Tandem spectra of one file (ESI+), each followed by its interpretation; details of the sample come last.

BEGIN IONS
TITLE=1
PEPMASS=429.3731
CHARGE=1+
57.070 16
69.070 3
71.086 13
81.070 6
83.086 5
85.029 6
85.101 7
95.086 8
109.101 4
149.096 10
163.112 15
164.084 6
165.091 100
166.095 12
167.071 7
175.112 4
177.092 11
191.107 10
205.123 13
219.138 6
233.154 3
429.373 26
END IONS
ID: Ion formula C29H49O2+; adduct and structure open. Estimated probability 0.98. Elutes at 361 s.
Possible structures for C29H48O2 [M+H]+ (probability): Cc1c(C)c2c(c(C)c1O)CCC(C)(C=CCC(C)CCCC(C)CCCC(C)C)O2 26% | something else 74%
Peak assignments: 429.373 C29H49O2+ (precursor) | 219.138 C14H19O2+ | 205.123 C13H17O2+ | 191.107 C12H15O2+ | 177.092 C11H13O2+ | 175.112 C12H15O+ | 165.091 C10H13O2+ | 163.112 C11H15O+ | 149.096 C10H13O+ | 95.086 C7H11+ | 85.101 C6H13+ | 85.029 C4H5O2+ | 83.086 C6H11+ | 81.070 C6H9+ | 71.086 C5H11+ | 57.070 C4H9+

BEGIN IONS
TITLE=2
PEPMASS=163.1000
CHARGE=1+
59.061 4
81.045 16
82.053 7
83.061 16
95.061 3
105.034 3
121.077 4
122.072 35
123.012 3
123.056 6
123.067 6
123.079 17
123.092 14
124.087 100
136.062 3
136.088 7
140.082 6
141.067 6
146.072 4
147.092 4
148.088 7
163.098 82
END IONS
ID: Ion formula C8H11N4+; adduct and structure open. Estimated probability 0.92. Elutes at 364 s.
Peak assignments: 163.098 C8H11N4+ (precursor) | 146.072 C8H8N3+ (NH3 lost) | 136.088 C7H10N3+ (HCN lost) | 124.087 C6H10N3+ (C2HN lost) | 123.092 C7H11N2+ (CN2 lost) | 123.079 C6H9N3+• | 123.067 C5H7N4+ (C3H4 lost) | 122.072 C6H8N3+ (C2H3N lost) | 121.077 C7H9N2+ (CH2N2 lost) | 83.061 C4H7N2+ (C4H4N2 lost) | 81.045 C4H5N2+ (C4H6N2 lost)

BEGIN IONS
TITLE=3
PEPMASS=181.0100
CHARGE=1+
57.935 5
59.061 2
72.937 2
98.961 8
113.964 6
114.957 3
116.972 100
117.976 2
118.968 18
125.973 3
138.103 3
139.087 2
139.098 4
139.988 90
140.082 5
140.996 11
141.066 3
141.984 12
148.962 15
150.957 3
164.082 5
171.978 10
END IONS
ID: Unknown. Elutes at 375 s.

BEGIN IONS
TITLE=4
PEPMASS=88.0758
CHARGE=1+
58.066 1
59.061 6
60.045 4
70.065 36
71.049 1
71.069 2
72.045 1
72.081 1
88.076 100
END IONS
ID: C4H10NO+; most likely C4H9NO as [M+H]+. No structure assigned. Estimated probability 0.99. Elutes at 379 s.
Possible structures for C4H9NO [M+H]+ (probability): 4-Aminobutanal, NCCCC=O 13% | something else 87%
Peak assignments: 88.076 C4H10NO+ (precursor) | 70.065 C4H8N+ (H2O lost) | 60.045 C2H6NO+ (C2H4 lost)

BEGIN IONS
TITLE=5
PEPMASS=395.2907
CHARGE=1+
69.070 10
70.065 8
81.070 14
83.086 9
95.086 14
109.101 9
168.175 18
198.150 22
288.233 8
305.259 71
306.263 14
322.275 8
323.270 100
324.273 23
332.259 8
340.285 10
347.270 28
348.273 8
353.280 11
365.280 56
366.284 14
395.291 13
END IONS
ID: Ion C22H39N2O4+; neutral C22H38N2O4, RDBE 5; structure open. Elutes at 347 s.
Peak assignments: 395.291 C22H39N2O4+ (precursor) | 365.280 C21H37N2O3+ (CH2O lost) | 353.280 C20H37N2O3+ (C2H2O lost) | 347.270 C21H35N2O2+ (CH4O2 lost) | 340.285 C20H38NO3+ (C2HNO lost) | 332.259 C21H34NO2+ (CH5NO2 lost) | 323.270 C19H35N2O2+ (C3H4O2 lost) | 322.275 C20H36NO2+ (C2H3NO2 lost) | 305.259 C19H33N2O+ (C3H6O3 lost) | 288.233 C19H30NO+ | 198.150 C11H20NO2+ | 168.175 C11H22N+ | 109.101 C8H13+ | 95.086 C7H11+ | 83.086 C6H11+ | 81.070 C6H9+ | 70.065 C4H8N+ | 69.070 C5H9+

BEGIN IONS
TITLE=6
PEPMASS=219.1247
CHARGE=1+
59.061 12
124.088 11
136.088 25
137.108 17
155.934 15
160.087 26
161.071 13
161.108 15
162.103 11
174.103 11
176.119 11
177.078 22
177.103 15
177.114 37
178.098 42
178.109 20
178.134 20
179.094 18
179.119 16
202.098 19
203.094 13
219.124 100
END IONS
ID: Ion formula C11H15N4O+; adduct and structure open. Estimated probability 0.96. Elutes at 371 s.
Peak assignments: 219.124 C11H15N4O+ (precursor) | 203.094 C10H11N4O+ (CH4 lost) | 202.098 C11H12N3O+ (NH3 lost) | 179.119 C10H15N2O+ (CN2 lost) | 179.094 C8H11N4O+ (C3H4 lost) | 178.098 C9H12N3O+ (C2H3N lost) | 177.103 C10H13N2O+ (CH2N2 lost) | 177.078 C8H9N4O+ (C3H6 lost) | 176.119 C10H14N3+ (HNCO lost) | 174.103 C10H12N3+ (CH3NO lost) | 162.103 C9H12N3+ (C2H3NO lost) | 161.108 C10H13N2+ (CH2N2O lost) | 161.071 C9H9N2O+ (C2H6N2 lost) | 160.087 C9H10N3+ (C2H5NO lost) | 137.108 C8H13N2+ (C3H2N2O lost) | 136.088 C7H10N3+ (C4H5NO lost) | 124.088 C6H10N3+ (C5H5NO lost) | 59.061 C2H7N2+

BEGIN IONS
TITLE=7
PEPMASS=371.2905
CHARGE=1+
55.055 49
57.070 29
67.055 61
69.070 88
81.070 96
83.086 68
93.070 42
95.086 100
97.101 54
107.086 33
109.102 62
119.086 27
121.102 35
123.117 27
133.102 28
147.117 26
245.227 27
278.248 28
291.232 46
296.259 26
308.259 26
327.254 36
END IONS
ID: C20H39N2O4+ fits the precursor and fragments; [M+H]+ of C20H38N2O4. Structure not assigned. Elutes at 348 s.
Peak assignments: 327.254 C19H35O4+ (CH4N2 lost) | 308.259 C19H34NO2+ (CH5NO2 lost) | 296.259 C18H34NO2+ (C2H5NO2 lost) | 291.232 C19H31O2+ (CH8N2O2 lost) | 278.248 C18H32NO+ (C2H7NO3 lost) | 245.227 C18H29+ | 147.117 C11H15+ | 133.102 C10H13+ | 123.117 C9H15+ | 121.102 C9H13+ | 119.086 C9H11+ | 109.102 C8H13+ | 107.086 C8H11+ | 97.101 C7H13+ | 95.086 C7H11+ | 93.070 C7H9+ | 83.086 C6H11+ | 81.070 C6H9+ | 69.070 C5H9+ | 67.055 C5H7+ | 57.070 C4H9+ | 55.055 C4H7+

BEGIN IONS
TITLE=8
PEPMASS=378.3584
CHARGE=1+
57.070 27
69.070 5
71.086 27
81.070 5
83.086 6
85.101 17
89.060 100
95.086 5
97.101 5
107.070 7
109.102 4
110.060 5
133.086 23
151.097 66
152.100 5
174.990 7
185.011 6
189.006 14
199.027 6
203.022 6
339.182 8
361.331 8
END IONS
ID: C21H48NO4+; most likely C21H44O4 as [M+NH4]+. No structure assigned. Likely class: Organooxygen compounds. Estimated probability 0.96. Elutes at 350 s.
Possible structures for C21H44O4 [M+NH4]+ (probability): 2-[2-(2-pentadecoxyethoxy)ethoxy]ethanol, CCCCCCCCCCCCCCCOCCOCCOCCO 30% | something else 70%
Peak assignments: 361.331 C21H45O4+ (NH3 lost) | 151.097 C6H15O4+ | 109.102 C8H13+ | 107.070 C4H11O3+ | 97.101 C7H13+ | 95.086 C7H11+ | 85.101 C6H13+ | 83.086 C6H11+ | 81.070 C6H9+ | 71.086 C5H11+ | 69.070 C5H9+ | 57.070 C4H9+

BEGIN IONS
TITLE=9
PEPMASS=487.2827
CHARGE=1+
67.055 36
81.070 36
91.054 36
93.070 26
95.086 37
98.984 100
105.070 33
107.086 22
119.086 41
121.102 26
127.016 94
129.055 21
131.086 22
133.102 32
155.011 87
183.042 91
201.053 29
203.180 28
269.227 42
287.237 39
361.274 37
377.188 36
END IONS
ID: C25H44O7P+; most likely C25H43O7P as [M+H]+. No structure assigned. Likely class: Glycerophospholipids. Estimated probability 0.98. Elutes at 357 s.
Possible structures for C25H43O7P [M+H]+ (probability): CCCCCC=CCC=CCC=CCC=CCCCC(=O)OCC(O)COP(=O)(O)OCC (in silico) 17% | CCCCCC=CCC=CCC=CCC=CCCCC(=O)OC(CO)COP(=O)(O)OCC (in silico) 4% | something else 79%
Peak assignments: 361.274 C23H37O3+ | 287.237 C20H31O+ | 269.227 C20H29+ | 203.180 C15H23+ | 201.053 C5H14O6P+ | 183.042 C5H12O5P+ | 155.011 C3H8O5P+ | 133.102 C10H13+ | 131.086 C10H11+ | 129.055 C6H9O3+ | 127.016 C2H8O4P+ | 121.102 C9H13+ | 119.086 C9H11+ | 107.086 C8H11+ | 105.070 C8H9+ | 98.984 H4O4P+ | 95.086 C7H11+ | 93.070 C7H9+ | 91.054 C7H7+ | 81.070 C6H9+ | 67.055 C5H7+

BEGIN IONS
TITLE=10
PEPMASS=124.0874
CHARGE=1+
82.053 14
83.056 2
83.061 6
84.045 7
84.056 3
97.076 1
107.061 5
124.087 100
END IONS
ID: Ion formula C6H10N3+; adduct and structure open. Estimated probability 0.98. Elutes at 366 s.
Peak assignments: 124.087 C6H10N3+ (precursor) | 107.061 C6H7N2+ (NH3 lost) | 97.076 C5H9N2+ (HCN lost) | 84.056 C3H6N3+ (C3H4 lost) | 83.061 C4H7N2+ (C2H3N lost)

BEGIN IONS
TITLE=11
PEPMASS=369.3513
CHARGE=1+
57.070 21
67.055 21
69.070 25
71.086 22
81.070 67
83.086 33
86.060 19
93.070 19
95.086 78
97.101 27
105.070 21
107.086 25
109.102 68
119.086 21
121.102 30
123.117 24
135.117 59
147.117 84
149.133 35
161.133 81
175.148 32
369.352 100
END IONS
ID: Ion formula C27H45+; adduct and structure open. Likely class: Steroids and steroid derivatives. Estimated probability 1.00. Elutes at 355 s.
Peak assignments: 369.352 C27H45+ (precursor) | 175.148 C13H19+ | 161.133 C12H17+ | 149.133 C11H17+ | 147.117 C11H15+ | 135.117 C10H15+ | 123.117 C9H15+ | 121.102 C9H13+ | 119.086 C9H11+ | 109.102 C8H13+ | 107.086 C8H11+ | 105.070 C8H9+ | 97.101 C7H13+ | 95.086 C7H11+ | 93.070 C7H9+ | 83.086 C6H11+ | 81.070 C6H9+ | 71.086 C5H11+ | 69.070 C5H9+ | 67.055 C5H7+ | 57.070 C4H9+

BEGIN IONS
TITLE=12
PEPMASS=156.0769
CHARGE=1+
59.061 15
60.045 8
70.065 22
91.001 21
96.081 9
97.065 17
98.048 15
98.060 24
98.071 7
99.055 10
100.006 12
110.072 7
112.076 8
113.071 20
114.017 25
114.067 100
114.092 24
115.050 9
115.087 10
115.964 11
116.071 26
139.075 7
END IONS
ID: Ion formula C6H10N3O2+; adduct and structure open. Estimated probability 0.99. Elutes at 353 s.
Peak assignments: 116.071 C5H10NO2+ (CN2 lost) | 115.050 C4H7N2O2+ (C2H3N lost) | 114.067 C4H8N3O+ (C2H2O lost) | 113.071 C5H9N2O+ (HNCO lost) | 110.072 C5H8N3+ (CH2O2 lost) | 99.055 C4H7N2O+ (C2H3NO lost) | 98.071 C4H8N3+ (C2H2O2 lost) | 98.060 C5H8NO+ (CH2N2O lost) | 70.065 C4H8N+ (C2H2N2O2 lost) | 60.045 C2H6NO+ (C4H4N2O lost) | 59.061 C2H7N2+ (C4H3NO2 lost)

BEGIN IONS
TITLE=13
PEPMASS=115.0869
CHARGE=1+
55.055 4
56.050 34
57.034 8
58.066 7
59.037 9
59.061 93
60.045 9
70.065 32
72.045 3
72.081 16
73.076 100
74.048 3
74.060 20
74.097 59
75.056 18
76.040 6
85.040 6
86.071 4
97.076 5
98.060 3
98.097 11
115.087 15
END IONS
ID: C5H11N2O+; most likely C5H10N2O as [M+H]+. No structure assigned. Estimated probability 0.97. Elutes at 376 s.
Peak assignments: 115.087 C5H11N2O+ (precursor) | 97.076 C5H9N2+ (H2O lost) | 85.040 C3H5N2O+ (C2H6 lost) | 75.056 C2H7N2O+ (C3H4 lost) | 74.060 C3H8NO+ (C2H3N lost) | 73.076 C3H9N2+ (C2H2O lost) | 72.081 C4H10N+ (HNCO lost) | 70.065 C4H8N+ (CH3NO lost) | 60.045 C2H6NO+ (C3H5N lost) | 59.061 C2H7N2+ (C3H4O lost) | 58.066 C3H8N+ (C2H3NO lost) | 57.034 C3H5O+ (C2H6N2 lost) | 56.050 C3H6N+ (C2H5NO lost)

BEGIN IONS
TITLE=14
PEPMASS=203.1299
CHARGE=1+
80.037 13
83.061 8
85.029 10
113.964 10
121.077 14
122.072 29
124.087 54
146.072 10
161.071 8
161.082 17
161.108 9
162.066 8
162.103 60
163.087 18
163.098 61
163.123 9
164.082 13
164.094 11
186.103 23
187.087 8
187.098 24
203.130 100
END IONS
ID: Ion formula C11H15N4+; adduct and structure open. Estimated probability 0.90. Elutes at 382 s.
Peak assignments: 203.130 C11H15N4+ (precursor) | 187.098 C10H11N4+ (CH4 lost) | 186.103 C11H12N3+ (NH3 lost) | 163.123 C10H15N2+ (CN2 lost) | 163.098 C8H11N4+ (C3H4 lost) | 162.103 C9H12N3+ (C2H3N lost) | 161.108 C10H13N2+ (CH2N2 lost) | 161.082 C8H9N4+ (C3H6 lost) | 146.072 C8H8N3+ (C3H7N lost) | 124.087 C6H10N3+ (C5H5N lost) | 122.072 C6H8N3+ (C5H7N lost) | 121.077 C7H9N2+ (C4H6N2 lost) | 83.061 C4H7N2+ | 80.037 C4H4N2+•

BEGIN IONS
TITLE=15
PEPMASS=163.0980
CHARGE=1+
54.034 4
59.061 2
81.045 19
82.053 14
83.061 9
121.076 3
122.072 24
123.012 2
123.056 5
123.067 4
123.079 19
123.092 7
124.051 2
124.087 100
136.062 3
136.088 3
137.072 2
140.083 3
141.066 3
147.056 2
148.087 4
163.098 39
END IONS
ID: Ion formula C8H11N4+; adduct and structure open. Estimated probability 0.94. Elutes at 351 s.
Peak assignments: 163.098 C8H11N4+ (precursor) | 124.087 C6H10N3+ (C2HN lost) | 123.092 C7H11N2+ (CN2 lost) | 123.079 C6H9N3+• | 122.072 C6H8N3+ (C2H3N lost) | 83.061 C4H7N2+ (C4H4N2 lost) | 81.045 C4H5N2+ (C4H6N2 lost)

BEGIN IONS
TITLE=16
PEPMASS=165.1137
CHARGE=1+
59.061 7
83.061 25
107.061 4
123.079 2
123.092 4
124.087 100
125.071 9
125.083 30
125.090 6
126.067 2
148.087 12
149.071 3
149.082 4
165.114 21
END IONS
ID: Ion formula C8H13N4+; adduct and structure open. Estimated probability 1.00. Elutes at 379 s.
Peak assignments: 165.114 C8H13N4+ (precursor) | 149.082 C7H9N4+ (CH4 lost) | 148.087 C8H10N3+ (NH3 lost) | 125.083 C5H9N4+ (C3H4 lost) | 124.087 C6H10N3+ (C2H3N lost) | 83.061 C4H7N2+ (C4H6N2 lost) | 59.061 C2H7N2+

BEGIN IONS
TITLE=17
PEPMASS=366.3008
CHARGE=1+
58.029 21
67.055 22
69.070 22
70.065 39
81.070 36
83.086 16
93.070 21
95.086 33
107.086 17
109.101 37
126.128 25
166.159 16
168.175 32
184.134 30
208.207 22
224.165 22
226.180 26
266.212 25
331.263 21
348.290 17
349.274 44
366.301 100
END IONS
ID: Ion formula C22H40NO3+; adduct and structure open. Estimated probability 0.99. Elutes at 349 s.
Peak assignments: 366.301 C22H40NO3+ (precursor) | 349.274 C22H37O3+ (NH3 lost) | 348.290 C22H38NO2+ (H2O lost) | 331.263 C22H35O2+ (H2O + NH3 lost) | 266.212 C16H28NO2+ | 226.180 C13H24NO2+ | 224.165 C13H22NO2+ | 208.207 C14H26N+ | 184.134 C10H18NO2+ | 168.175 C11H22N+ | 166.159 C11H20N+ | 126.128 C8H16N+ | 109.101 C8H13+ | 107.086 C8H11+ | 95.086 C7H11+ | 93.070 C7H9+ | 83.086 C6H11+ | 81.070 C6H9+ | 70.065 C4H8N+ | 69.070 C5H9+ | 67.055 C5H7+ | 58.029 C2H4NO+

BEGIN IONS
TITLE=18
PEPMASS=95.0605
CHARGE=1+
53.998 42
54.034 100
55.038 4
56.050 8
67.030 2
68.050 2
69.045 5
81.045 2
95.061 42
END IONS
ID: Ion formula C5H7N2+; adduct and structure open. Estimated probability 1.00. Elutes at 367 s.
Peak assignments: 95.061 C5H7N2+ (precursor) | 69.045 C3H5N2+ (C2H2 lost) | 56.050 C3H6N+ (C2HN lost) | 54.034 C3H4N+ (C2H3N lost)

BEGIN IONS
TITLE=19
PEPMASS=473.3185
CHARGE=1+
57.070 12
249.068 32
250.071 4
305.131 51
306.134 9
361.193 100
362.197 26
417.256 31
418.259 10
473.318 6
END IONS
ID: C29H46O3P+; most likely C29H45O3P as [M+H]+. No structure assigned. Likely class: Benzene and substituted derivatives. Estimated probability 0.94. Elutes at 358 s.
Possible structures for C29H45O3P [M+H]+ (probability): CC(C)(C)c1ccc(OP(C)(=O)Oc2ccc(C(C)(C)C)cc2C(C)(C)C)c(C(C)(C)C)c1 25% | bis(2,4-ditert-butylphenyl) methyl phosphite, COP(Oc1ccc(C(C)(C)C)cc1C(C)(C)C)Oc1ccc(C(C)(C)C)cc1C(C)(C)C 14% | Cc1cc(C(C)(C)C)c(OP(O)Oc2ccc(C(C)(C)C)cc2C(C)(C)C)c(C(C)(C)C)c1 11% | something else 50%
Peak assignments: 473.318 C29H46O3P+ (precursor) | 417.256 C25H38O3P+ (C4H8 lost) | 361.193 C21H30O3P+ | 305.131 C17H22O3P+ | 249.068 C13H14O3P+ | 57.070 C4H9+

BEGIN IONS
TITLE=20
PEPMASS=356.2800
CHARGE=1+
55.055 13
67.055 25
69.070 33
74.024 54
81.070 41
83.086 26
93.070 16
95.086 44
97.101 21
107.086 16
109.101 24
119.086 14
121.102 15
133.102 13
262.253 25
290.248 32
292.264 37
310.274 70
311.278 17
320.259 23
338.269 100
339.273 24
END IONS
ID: C20H38NO4+; most likely C20H37NO4 as [M+H]+. No structure assigned. Estimated probability 0.96. Elutes at 347 s.
Peak assignments: 338.269 C20H36NO3+ (H2O lost) | 320.259 C20H34NO2+ (2 H2O lost) | 310.274 C19H36NO2+ (CH2O2 lost) | 292.264 C19H34NO+ (CH2O2 + H2O lost) | 290.248 C19H32NO+ (CH6O3 lost) | 262.253 C18H32N+ (C2H6O4 lost) | 133.102 C10H13+ | 121.102 C9H13+ | 119.086 C9H11+ | 109.101 C8H13+ | 107.086 C8H11+ | 97.101 C7H13+ | 95.086 C7H11+ | 93.070 C7H9+ | 83.086 C6H11+ | 81.070 C6H9+ | 74.024 C2H4NO2+ | 69.070 C5H9+ | 67.055 C5H7+ | 55.055 C4H7+

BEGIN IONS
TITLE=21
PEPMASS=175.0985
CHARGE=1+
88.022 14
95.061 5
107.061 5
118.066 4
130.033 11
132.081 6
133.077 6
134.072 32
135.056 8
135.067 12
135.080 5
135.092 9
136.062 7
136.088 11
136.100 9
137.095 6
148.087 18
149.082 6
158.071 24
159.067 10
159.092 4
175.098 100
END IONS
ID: Ion formula probably C9H11N4+. Estimated probability 0.89. Elutes at 368 s.
Peak assignments: 175.098 C9H11N4+ (precursor) | 159.067 C8H7N4+ (CH4 lost) | 158.071 C9H8N3+ (NH3 lost) | 149.082 C7H9N4+ (C2H2 lost) | 148.087 C8H10N3+ (HCN lost) | 136.088 C7H10N3+ (C2HN lost) | 135.092 C8H11N2+ (CN2 lost) | 135.080 C7H9N3+• | 135.067 C6H7N4+ (C3H4 lost) | 134.072 C7H8N3+ (C2H3N lost) | 133.077 C8H9N2+ (CH2N2 lost) | 118.066 C8H8N+ (CH3N3 lost) | 107.061 C6H7N2+ (C3H4N2 lost) | 95.061 C5H7N2+ (C4H4N2 lost)

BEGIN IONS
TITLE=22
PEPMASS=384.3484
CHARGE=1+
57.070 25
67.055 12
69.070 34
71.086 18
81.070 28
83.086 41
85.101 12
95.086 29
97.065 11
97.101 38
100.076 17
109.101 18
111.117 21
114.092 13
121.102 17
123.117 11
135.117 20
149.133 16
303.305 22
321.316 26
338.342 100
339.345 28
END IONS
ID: C23H46NO3+; most likely C23H45NO3 as [M+H]+. No structure assigned. Estimated probability 0.98. Elutes at 348 s.
Peak assignments: 338.342 C22H44NO+ (CH2O2 lost) | 321.316 C22H41O+ (CH5NO2 lost) | 303.305 C22H39+ (CH7NO3 lost) | 149.133 C11H17+ | 135.117 C10H15+ | 123.117 C9H15+ | 121.102 C9H13+ | 114.092 C6H12NO+ | 111.117 C8H15+ | 109.101 C8H13+ | 100.076 C5H10NO+ | 97.101 C7H13+ | 97.065 C6H9O+ | 95.086 C7H11+ | 85.101 C6H13+ | 83.086 C6H11+ | 81.070 C6H9+ | 71.086 C5H11+ | 69.070 C5H9+ | 67.055 C5H7+ | 57.070 C4H9+

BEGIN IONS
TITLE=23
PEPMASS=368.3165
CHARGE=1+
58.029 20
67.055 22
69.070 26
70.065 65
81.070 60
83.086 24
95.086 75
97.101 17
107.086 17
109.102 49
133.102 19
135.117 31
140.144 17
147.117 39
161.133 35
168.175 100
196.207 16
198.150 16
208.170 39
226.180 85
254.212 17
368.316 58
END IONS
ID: Ion formula probably C22H42NO3+. Estimated probability 0.89. Elutes at 359 s.
Peak assignments: 368.316 C22H42NO3+ (precursor) | 254.212 C15H28NO2+ | 226.180 C13H24NO2+ | 208.170 C13H22NO+ | 198.150 C11H20NO2+ | 196.207 C13H26N+ | 168.175 C11H22N+ | 161.133 C12H17+ | 147.117 C11H15+ | 140.144 C9H18N+ | 135.117 C10H15+ | 133.102 C10H13+ | 109.102 C8H13+ | 107.086 C8H11+ | 97.101 C7H13+ | 95.086 C7H11+ | 83.086 C6H11+ | 81.070 C6H9+ | 70.065 C4H8N+ | 69.070 C5H9+ | 67.055 C5H7+ | 58.029 C2H4NO+

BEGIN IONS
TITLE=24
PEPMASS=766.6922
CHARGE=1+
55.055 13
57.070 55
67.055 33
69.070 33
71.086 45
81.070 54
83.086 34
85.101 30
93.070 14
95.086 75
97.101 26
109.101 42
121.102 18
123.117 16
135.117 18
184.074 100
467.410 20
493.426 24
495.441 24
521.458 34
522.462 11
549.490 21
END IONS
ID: Precursor ion composition C47H92NO6+; no structure assigned. Elutes at 355 s.
Peak assignments: 549.490 C35H65O4+ | 521.458 C33H61O4+ | 495.441 C31H59O4+ | 493.426 C31H57O4+ | 467.410 C29H55O4+ | 184.074 C9H12O4+• | 135.117 C10H15+ | 123.117 C9H15+ | 121.102 C9H13+ | 109.101 C8H13+ | 97.101 C7H13+ | 95.086 C7H11+ | 93.070 C7H9+ | 85.101 C6H13+ | 83.086 C6H11+ | 81.070 C6H9+ | 71.086 C5H11+ | 69.070 C5H9+ | 67.055 C5H7+ | 57.070 C4H9+ | 55.055 C4H7+

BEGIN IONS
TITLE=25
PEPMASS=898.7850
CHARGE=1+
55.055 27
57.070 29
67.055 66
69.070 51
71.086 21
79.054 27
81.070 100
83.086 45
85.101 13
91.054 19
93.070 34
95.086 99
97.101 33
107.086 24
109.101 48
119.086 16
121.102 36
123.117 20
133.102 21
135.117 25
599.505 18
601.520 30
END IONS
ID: [M+NH4]+ of TG 54:5, C57H100O6 (rule-based lipid annotation). Only the total of carbons and double bonds is known. Elutes at 371 s.
Peak assignments: 601.520 C39H69O4+ | 599.505 C39H67O4+ | 135.117 C10H15+ | 133.102 C10H13+ | 123.117 C9H15+ | 121.102 C9H13+ | 119.086 C9H11+ | 109.101 C8H13+ | 107.086 C8H11+ | 97.101 C7H13+ | 95.086 C7H11+ | 93.070 C7H9+ | 91.054 C7H7+ | 85.101 C6H13+ | 83.086 C6H11+ | 81.070 C6H9+ | 79.054 C6H7+ | 71.086 C5H11+ | 69.070 C5H9+ | 67.055 C5H7+ | 57.070 C4H9+ | 55.055 C4H7+

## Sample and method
Organism: Mus musculus
MS platform: Q Exactive
Study design: Mice were raised for 10 weeks under normal oxygen or intermittent hypoxia.
Sample metadata: material: aorta
Title: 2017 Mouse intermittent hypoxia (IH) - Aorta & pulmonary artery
Keywords: intermittent hypoxia, Pulmonary Artery, Aorta
Accession: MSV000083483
